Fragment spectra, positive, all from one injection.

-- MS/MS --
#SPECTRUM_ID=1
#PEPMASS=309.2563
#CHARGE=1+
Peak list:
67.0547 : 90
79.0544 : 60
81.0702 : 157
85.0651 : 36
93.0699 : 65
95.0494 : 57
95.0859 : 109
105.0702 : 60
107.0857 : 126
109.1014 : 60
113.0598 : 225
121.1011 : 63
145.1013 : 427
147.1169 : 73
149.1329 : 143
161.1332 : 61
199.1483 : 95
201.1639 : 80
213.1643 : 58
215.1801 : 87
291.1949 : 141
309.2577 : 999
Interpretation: Composition C23H33+; not identified further. May be an in-source fragment. Confidence 0.94. RT = 4.8 min.
Assigned peaks: m/z 309.2577 precursor; m/z 215.1801 C16H23+ (C7H10 lost); m/z 213.1643 C16H21+ (C7H12 lost); m/z 201.1639 C15H21+ (C8H12 lost); m/z 199.1483 C15H19+ (C8H14 lost); m/z 161.1332 C12H17+ (C11H16 lost); m/z 149.1329 C11H17+ (C12H16 lost); m/z 147.1169 C11H15+ (C12H18 lost); m/z 145.1013 C11H13+ (C12H20 lost); m/z 109.1014 C8H13+; m/z 107.0857 C8H11+; m/z 105.0702 C8H9+; m/z 95.0859 C7H11+; m/z 93.0699 C7H9+; m/z 81.0702 C6H9+; m/z 79.0544 C6H7+; m/z 67.0547 C5H7+

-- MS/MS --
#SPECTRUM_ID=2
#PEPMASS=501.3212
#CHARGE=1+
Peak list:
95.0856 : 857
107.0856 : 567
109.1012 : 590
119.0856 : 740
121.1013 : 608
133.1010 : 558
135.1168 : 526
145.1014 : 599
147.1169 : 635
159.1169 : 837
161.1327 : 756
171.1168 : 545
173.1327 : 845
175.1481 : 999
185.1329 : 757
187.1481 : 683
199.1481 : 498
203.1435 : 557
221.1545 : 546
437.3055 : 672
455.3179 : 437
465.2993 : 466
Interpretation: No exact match. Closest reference: Arjungenin, CC1(C)CCC2(C(=O)O)CCC3(C)C(=CCC4C5(C)CC(O)C(O)C(C)(CO)C5CCC43C)C2C1O ([M+H-H2O]+ 487.3418), shifted by +13.9793 (+O -H2). That gives C30H45O6+. Most simply CH2 oxidized to a carbonyl, position undetermined. The link is tentative. RT = 4.8 min.
Assigned peaks: m/z 465.2993 C30H41O4+ (2 H2O lost); m/z 455.3179 C29H43O4+ (CH2O2 lost); m/z 221.1545 C14H21O2+; m/z 203.1435 C14H19O+; m/z 199.1481 C15H19+; m/z 187.1481 C14H19+; m/z 185.1329 C14H17+; m/z 175.1481 C13H19+; m/z 173.1327 C13H17+; m/z 171.1168 C13H15+; m/z 161.1327 C12H17+; m/z 159.1169 C12H15+; m/z 147.1169 C11H15+; m/z 145.1014 C11H13+; m/z 135.1168 C10H15+; m/z 133.1010 C10H13+; m/z 119.0856 C9H11+; m/z 109.1012 C8H13+; m/z 95.0856 C7H11+

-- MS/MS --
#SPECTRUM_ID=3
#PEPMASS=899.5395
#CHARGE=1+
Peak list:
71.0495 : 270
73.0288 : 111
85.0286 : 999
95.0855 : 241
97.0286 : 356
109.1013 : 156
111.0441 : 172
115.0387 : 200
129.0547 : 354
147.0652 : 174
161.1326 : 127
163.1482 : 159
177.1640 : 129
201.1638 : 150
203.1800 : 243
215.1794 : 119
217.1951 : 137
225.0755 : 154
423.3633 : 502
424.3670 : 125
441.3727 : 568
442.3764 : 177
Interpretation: Composition C47H79O16+; not identified further. Confidence 0.92. RT = 4.7 min.
Assigned peaks: m/z 441.3727 C30H49O2+; m/z 423.3633 C30H47O+; m/z 225.0755 C11H13O5+; m/z 217.1951 C16H25+; m/z 215.1794 C16H23+; m/z 203.1800 C15H23+; m/z 201.1638 C15H21+; m/z 177.1640 C13H21+; m/z 163.1482 C12H19+; m/z 161.1326 C12H17+; m/z 147.0652 C6H11O4+; m/z 129.0547 C6H9O3+; m/z 115.0387 C5H7O3+; m/z 111.0441 C6H7O2+; m/z 109.1013 C8H13+; m/z 97.0286 C5H5O2+; m/z 95.0855 C7H11+; m/z 85.0286 C4H5O2+; m/z 73.0288 C3H5O2+; m/z 71.0495 C4H7O+

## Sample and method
Organism or sample type: Mus musculus
Acquired on: Q Exactive
Preparation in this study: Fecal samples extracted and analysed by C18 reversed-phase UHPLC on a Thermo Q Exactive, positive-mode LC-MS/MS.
Time: day 4 of sleep disruption
Latitude and longitude as deposited: 42.06 N, 87.67 W
Method: C18 RP UHPLC, Q Exactive, positive mode
Medium: regular chow diet
Treatment: control (no sleep disruption)
Material: feces
Strain: C57BL/6N
Dataset: ONR MouseStudy
Tags: Sleep Disruption
